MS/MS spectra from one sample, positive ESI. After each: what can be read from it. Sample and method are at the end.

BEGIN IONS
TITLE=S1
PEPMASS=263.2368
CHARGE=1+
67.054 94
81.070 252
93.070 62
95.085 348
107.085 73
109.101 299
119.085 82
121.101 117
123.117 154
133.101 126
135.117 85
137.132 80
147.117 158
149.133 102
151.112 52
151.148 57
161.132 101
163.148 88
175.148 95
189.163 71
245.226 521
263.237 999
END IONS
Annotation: Ion formula C18H31O+; adduct and structure open. Likely class: Fatty Acyls. Estimated probability 1.00. Elutes at 8.3 min.
Fragment ions: 67.054 C5H7+ | 81.070 C6H9+ | 93.070 C7H9+ | 95.085 C7H11+ | 107.085 C8H11+ | 109.101 C8H13+ | 119.085 C9H11+ | 121.101 C9H13+ | 123.117 C9H15+ | 133.101 C10H13+ | 135.117 C10H15+ | 137.132 C10H17+ | 147.117 C11H15+ | 149.133 C11H17+ | 151.112 C10H15O+ | 151.148 C11H19+ | 161.132 C12H17+ | 163.148 C12H19+ | 175.148 C13H19+ | 189.163 C14H21+ | 245.226 C18H29+ | 263.237 precursor

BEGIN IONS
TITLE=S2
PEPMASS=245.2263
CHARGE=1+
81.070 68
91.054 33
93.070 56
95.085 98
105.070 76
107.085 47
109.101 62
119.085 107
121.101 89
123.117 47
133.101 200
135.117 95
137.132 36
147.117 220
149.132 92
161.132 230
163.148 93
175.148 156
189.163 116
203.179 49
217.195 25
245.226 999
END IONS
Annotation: Ion formula C18H29+; adduct and structure open. Possibly formed in the source. Estimated probability 1.00. Elutes at 8.3 min.
Fragment ions: 81.070 C6H9+ | 91.054 C7H7+ | 93.070 C7H9+ | 95.085 C7H11+ | 105.070 C8H9+ | 107.085 C8H11+ | 109.101 C8H13+ | 119.085 C9H11+ | 121.101 C9H13+ | 123.117 C9H15+ | 133.101 C10H13+ | 135.117 C10H15+ | 137.132 C10H17+ | 147.117 C11H15+ | 149.132 C11H17+ | 161.132 C12H17+ | 163.148 C12H19+ | 175.148 C13H19+ | 189.163 C14H21+ | 203.179 C15H23+ | 217.195 C16H25+ | 245.226 precursor

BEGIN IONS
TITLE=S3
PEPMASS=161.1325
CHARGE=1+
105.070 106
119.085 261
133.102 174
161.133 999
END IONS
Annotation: Ion formula C12H17+; adduct and structure open. Estimated probability 1.00. Elutes at 8.3 min.
Possible structures for C12H18O [M+H-H2O]+ (probability): CC1(C)C2CC=C(C3(O)CC3)C1C2: 8% | 2-ethenyl-6-ethylidenebicyclo[2.2.2]octan-2-ol, C=CC1(O)CC2CCC1C(=CC)C2: 8% | something else: 84%
Fragment ions: 105.070 C8H9+ | 119.085 C9H11+ | 133.102 C10H13+ | 161.133 precursor

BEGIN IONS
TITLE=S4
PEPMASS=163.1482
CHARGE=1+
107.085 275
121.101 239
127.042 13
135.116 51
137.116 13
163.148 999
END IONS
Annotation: Ion formula C12H19+; adduct and structure open. Possibly formed in the source. Estimated probability 0.99. Elutes at 9.0 min.
Fragment ions: 107.085 C8H11+ | 121.101 C9H13+ | 135.116 C10H15+ | 163.148 precursor

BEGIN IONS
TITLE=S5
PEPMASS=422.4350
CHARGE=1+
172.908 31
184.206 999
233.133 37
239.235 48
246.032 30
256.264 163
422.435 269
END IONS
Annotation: Ion formula C28H56NO+; adduct and structure open. Estimated probability 0.98. Elutes at 10.0 min.
Fragment ions: 184.206 C12H26N+ | 256.264 C16H34NO+ | 422.435 precursor

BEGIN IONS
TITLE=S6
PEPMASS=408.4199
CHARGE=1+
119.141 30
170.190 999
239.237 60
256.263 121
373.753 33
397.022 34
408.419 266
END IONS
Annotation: Ion formula C27H54NO+; adduct and structure open. Estimated probability 0.91. Elutes at 10.0 min.
Fragment ions: 170.190 C11H24N+ | 239.237 C16H31O+ | 256.263 C16H34NO+ | 408.419 precursor

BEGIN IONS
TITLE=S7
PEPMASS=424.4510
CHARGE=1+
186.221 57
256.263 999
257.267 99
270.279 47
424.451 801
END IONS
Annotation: C28H58NO+; most likely C28H57NO as [M+H]+. No structure assigned. Likely class: Fatty Acyls. Estimated probability 0.86. Elutes at 10.1 min.
Possible structures for C28H57NO [M+H]+ (probability): N-dodecylhexadecanamide, CCCCCCCCCCCCCCCC(=O)NCCCCCCCCCCCC: 46% | something else: 54%
Fragment ions: 186.221 C12H28N+ | 256.263 C16H34NO+ | 270.279 C17H36NO+ | 424.451 precursor

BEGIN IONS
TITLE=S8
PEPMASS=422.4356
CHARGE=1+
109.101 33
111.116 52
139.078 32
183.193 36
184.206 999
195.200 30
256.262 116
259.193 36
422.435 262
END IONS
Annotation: Ion formula C28H56NO+; adduct and structure open. Estimated probability 0.98. Elutes at 10.2 min.
Fragment ions: 111.116 C8H15+ | 184.206 C12H26N+ | 422.435 precursor

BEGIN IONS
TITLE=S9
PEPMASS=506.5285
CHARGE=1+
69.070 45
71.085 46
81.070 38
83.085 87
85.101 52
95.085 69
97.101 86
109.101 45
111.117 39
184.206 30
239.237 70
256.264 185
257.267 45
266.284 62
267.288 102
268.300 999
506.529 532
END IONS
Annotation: Ion formula C34H68NO+; adduct and structure open. Estimated probability 1.00. Elutes at 10.4 min.
Fragment ions: 69.070 C5H9+ | 71.085 C5H11+ | 83.085 C6H11+ | 85.101 C6H13+ | 95.085 C7H11+ | 97.101 C7H13+ | 109.101 C8H13+ | 239.237 C16H31O+ | 256.264 C16H34NO+ | 266.284 C18H36N+ | 268.300 C18H38N+ | 506.529 precursor

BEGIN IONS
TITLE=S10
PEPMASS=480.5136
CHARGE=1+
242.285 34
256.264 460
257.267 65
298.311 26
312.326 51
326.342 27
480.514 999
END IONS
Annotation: C32H66NO+; most likely C32H65NO as [M+H]+. No structure assigned. Estimated probability 0.95. Elutes at 10.4 min.
Possible structures for C32H65NO [M+H]+ (probability): N-hexadecylhexadecanamide, CCCCCCCCCCCCCCCCNC(=O)CCCCCCCCCCCCCCC: 46% | N-tetradecyloctadecanamide, CCCCCCCCCCCCCCCCCC(=O)NCCCCCCCCCCCCCC: 5% | N-octadecyltetradecanamide, CCCCCCCCCCCCCCCCCCNC(=O)CCCCCCCCCCCCC: 3% | something else: 46%
Fragment ions: 242.285 C16H36N+ | 256.264 C16H34NO+ | 298.311 C19H40NO+ | 312.326 C20H42NO+ | 326.342 C21H44NO+ | 480.514 precursor

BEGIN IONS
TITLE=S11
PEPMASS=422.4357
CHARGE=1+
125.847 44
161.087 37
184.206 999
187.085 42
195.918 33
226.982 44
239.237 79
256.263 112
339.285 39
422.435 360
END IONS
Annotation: Ion formula C28H56NO+; adduct and structure open. Estimated probability 0.98. Elutes at 10.5 min.
Fragment ions: 184.206 C12H26N+ | 239.237 C16H31O+ | 256.263 C16H34NO+ | 422.435 precursor

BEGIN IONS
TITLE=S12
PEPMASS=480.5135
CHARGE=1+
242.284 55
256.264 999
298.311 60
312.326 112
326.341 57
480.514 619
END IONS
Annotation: Ion formula C32H66NO+; adduct and structure open. Likely class: Fatty Acyls. Estimated probability 0.99. Elutes at 10.6 min.
Fragment ions: 242.284 C16H36N+ | 256.264 C16H34NO+ | 298.311 C19H40NO+ | 312.326 C20H42NO+ | 326.341 C21H44NO+ | 480.514 precursor

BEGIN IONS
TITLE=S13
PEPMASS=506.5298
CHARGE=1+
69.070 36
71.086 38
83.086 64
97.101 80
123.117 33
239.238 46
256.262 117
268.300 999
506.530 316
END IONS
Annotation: Ion formula C34H68NO+; adduct and structure open. Likely class: Fatty Acyls. Estimated probability 1.00. Elutes at 10.6 min.
Fragment ions: 83.086 C6H11+ | 97.101 C7H13+ | 256.262 C16H34NO+ | 268.300 C18H38N+ | 506.530 precursor

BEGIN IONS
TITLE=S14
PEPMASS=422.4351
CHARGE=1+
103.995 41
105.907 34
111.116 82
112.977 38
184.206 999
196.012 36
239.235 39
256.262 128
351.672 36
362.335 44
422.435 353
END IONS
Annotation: Ion formula C28H56NO+; adduct and structure open. Estimated probability 0.98. Elutes at 10.7 min.
Fragment ions: 111.116 C8H15+ | 184.206 C12H26N+ | 256.262 C16H34NO+ | 422.435 precursor

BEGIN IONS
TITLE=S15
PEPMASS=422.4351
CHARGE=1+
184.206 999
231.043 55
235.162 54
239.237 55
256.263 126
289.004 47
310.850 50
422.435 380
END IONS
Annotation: Ion formula C28H56NO+; adduct and structure open. Estimated probability 0.98. Elutes at 11.0 min.
Fragment ions: 184.206 C12H26N+ | 239.237 C16H31O+ | 256.263 C16H34NO+ | 422.435 precursor

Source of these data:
Organism: Cyanobacteria
Acquired on: LTQ Orbitrap Elite
Preparation in this study: LTQ Orbitrap Elite, high-resolution Orbitrap readout; targeted and DDA MS2 and MS3 with HCD and CID fragmentation.
Material: toronamide
Run type: standard
Method: DDA MS3
Study: Toronamide high-resolution MS2 and MS3
